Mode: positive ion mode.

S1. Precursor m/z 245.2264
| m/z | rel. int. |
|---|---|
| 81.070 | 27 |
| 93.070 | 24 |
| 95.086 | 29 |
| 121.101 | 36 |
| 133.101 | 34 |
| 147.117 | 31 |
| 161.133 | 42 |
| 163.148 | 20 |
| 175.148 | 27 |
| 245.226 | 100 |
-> Composition C18H29+; not identified further. RT = 428 s.
Annotated peaks: m/z 81.070 C6H9+; m/z 93.070 C7H9+; m/z 95.086 C7H11+; m/z 121.101 C9H13+; m/z 133.101 C10H13+; m/z 147.117 C11H15+ loss of C7H14; m/z 161.133 C12H17+ loss of C6H12; m/z 163.148 C12H19+ loss of C6H10; m/z 175.148 C13H19+ loss of C5H10; m/z 245.226 precursor

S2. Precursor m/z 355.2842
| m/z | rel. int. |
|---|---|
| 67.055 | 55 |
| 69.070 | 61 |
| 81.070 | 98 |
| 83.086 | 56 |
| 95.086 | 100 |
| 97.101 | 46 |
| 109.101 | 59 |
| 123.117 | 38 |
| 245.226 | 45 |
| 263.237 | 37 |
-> Likely formula C21H38O4 ([M+H]+, ion C21H39O4+). Likely class: Fatty Acyls. RT = 429 s.
Annotated peaks: m/z 67.055 C5H7+; m/z 69.070 C5H9+; m/z 81.070 C6H9+; m/z 83.086 C6H11+; m/z 95.086 C7H11+; m/z 97.101 C7H13+; m/z 109.101 C8H13+; m/z 123.117 C9H15+; m/z 245.226 C18H29+; m/z 263.237 C18H31O+ loss of C3H8O3

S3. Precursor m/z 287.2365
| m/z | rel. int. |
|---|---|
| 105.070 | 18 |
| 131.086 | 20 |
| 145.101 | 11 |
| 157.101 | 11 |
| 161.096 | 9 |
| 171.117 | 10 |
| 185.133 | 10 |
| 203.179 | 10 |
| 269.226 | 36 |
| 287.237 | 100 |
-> Composition C20H31O+; not identified further. RT = 430 s.
Annotated peaks: m/z 105.070 C8H9+; m/z 131.086 C10H11+; m/z 145.101 C11H13+; m/z 157.101 C12H13+; m/z 161.096 C11H13O+; m/z 171.117 C13H15+; m/z 185.133 C14H17+; m/z 203.179 C15H23+ loss of C5H8O; m/z 269.226 C20H29+ loss of H2O; m/z 287.237 precursor

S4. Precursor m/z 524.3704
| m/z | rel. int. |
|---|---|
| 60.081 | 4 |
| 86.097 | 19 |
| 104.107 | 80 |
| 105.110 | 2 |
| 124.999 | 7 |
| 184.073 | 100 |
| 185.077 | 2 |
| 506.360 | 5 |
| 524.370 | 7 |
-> Lipid: LPC 18:0 (C26H54NO7P, [M+H]+). RT = 430 s.
Annotated peaks: m/z 86.097 C5H12N+; m/z 104.107 C5H14NO+; m/z 124.999 C2H6O4P+; m/z 184.073 C5H15NO4P+; m/z 506.360 C26H53NO6P+ loss of H2O; m/z 524.370 precursor

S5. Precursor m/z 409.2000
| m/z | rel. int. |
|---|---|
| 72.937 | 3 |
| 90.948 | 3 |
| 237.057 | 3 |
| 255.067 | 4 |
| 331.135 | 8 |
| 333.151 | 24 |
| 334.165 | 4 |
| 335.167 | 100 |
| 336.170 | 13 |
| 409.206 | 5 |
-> Not annotated. RT = 431 s

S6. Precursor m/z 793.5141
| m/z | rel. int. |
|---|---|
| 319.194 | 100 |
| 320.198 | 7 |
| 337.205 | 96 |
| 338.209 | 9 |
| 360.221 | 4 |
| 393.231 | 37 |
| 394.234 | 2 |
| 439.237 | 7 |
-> No confident match or formula. RT = 432 s

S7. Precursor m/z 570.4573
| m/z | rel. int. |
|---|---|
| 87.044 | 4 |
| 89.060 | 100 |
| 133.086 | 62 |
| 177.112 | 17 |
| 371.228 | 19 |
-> Likely formula C29H60O9 ([M+NH4]+, ion C29H64NO9+). Likely class: Organooxygen compounds. RT = 432 s.
Annotated peaks: m/z 89.060 C4H9O2+; m/z 133.086 C6H13O3+; m/z 177.112 C8H17O4+; m/z 371.228 C16H35O9+
Possible structures for C29H60O9 [M+NH4]+ (probability): 0.26 CCCCCCCCCCCC(C)OCCOCCOCCOCCOCCOCCOCCOCCO; 0.14 CCCCCCCCCCCCCOCCOCCOCCOCCOCCOCCOCCOCCO; 0.04 CCCCCCCCCCC(CC)OCCOCCOCCOCCOCCOCCOCCOCCO (in silico); 0.03 CCCCCCC(CCCCCC)OCCOCCOCCOCCOCCOCCOCCOCCO (in silico); 0.53 not listed

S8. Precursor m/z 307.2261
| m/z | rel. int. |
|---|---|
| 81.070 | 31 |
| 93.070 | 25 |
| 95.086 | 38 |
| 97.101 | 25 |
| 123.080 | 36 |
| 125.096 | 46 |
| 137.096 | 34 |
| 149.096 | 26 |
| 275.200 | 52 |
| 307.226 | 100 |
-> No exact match. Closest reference: FA 18:3;O2 ([M+H-H2O]+ 293.2111), shifted by +14.0157 (+CH2). Ion formula C19H31O3+. Reads as one more CH2 (methylated form or homolog). Treat the relationship as a lead only. RT = 432 s.
Annotated peaks: m/z 81.070 C6H9+; m/z 93.070 C7H9+; m/z 95.086 C7H11+; m/z 97.101 C7H13+; m/z 123.080 C8H11O+; m/z 125.096 C8H13O+; m/z 137.096 C9H13O+; m/z 149.096 C10H13O+; m/z 275.200 C18H27O2+ loss of CH4O; m/z 307.226 precursor

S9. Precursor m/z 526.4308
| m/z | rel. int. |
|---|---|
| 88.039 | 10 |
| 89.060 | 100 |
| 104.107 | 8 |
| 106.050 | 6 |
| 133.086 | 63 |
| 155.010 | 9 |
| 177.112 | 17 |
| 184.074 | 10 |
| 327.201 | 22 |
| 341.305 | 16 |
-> Likely formula C27H56O8 ([M+NH4]+, ion C27H60NO8+). Likely class: Organooxygen compounds. RT = 433 s.
Annotated peaks: m/z 327.201 C14H31O8+
Possible structures for C27H56O8 [M+NH4]+ (probability): 0.19 CCCCCCCCCCCCCOCCOCCOCCOCCOCCOCCOCCO; 0.10 CCCCCCCCCCCC(C)OCCOCCOCCOCCOCCOCCOCCO (in silico); 0.71 not listed

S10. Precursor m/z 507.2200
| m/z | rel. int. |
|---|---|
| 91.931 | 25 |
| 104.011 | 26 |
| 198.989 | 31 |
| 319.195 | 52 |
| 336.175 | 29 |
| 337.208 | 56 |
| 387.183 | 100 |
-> Unassigned. RT = 436 s

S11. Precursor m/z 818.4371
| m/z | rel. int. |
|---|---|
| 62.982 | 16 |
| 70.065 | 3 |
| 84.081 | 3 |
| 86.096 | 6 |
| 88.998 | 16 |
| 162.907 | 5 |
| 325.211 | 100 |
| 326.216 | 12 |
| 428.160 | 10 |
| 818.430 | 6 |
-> Unassigned. RT = 436 s

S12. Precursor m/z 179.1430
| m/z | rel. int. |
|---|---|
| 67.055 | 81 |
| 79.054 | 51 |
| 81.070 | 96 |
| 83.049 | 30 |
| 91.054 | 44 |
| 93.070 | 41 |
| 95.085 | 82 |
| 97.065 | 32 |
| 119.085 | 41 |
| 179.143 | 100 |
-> Composition C12H19O+; not identified further. May be an in-source fragment. RT = 439 s.
Annotated peaks: m/z 67.055 C5H7+; m/z 79.054 C6H7+; m/z 81.070 C6H9+ loss of C6H10O; m/z 83.049 C5H7O+ loss of C7H12; m/z 91.054 C7H7+ loss of C5H12O; m/z 93.070 C7H9+ loss of C5H10O; m/z 95.085 C7H11+ loss of C5H8O; m/z 97.065 C6H9O+ loss of C6H10; m/z 119.085 C9H11+ loss of C3H8O; m/z 179.143 precursor

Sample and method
Sample origin: Mus musculus
Acquired on: Q Exactive
Extract: methanol-water (1:1)
Material: ileum
Method: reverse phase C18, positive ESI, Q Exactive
Data set: ABX 3D Mouse Plates 1-16
Repository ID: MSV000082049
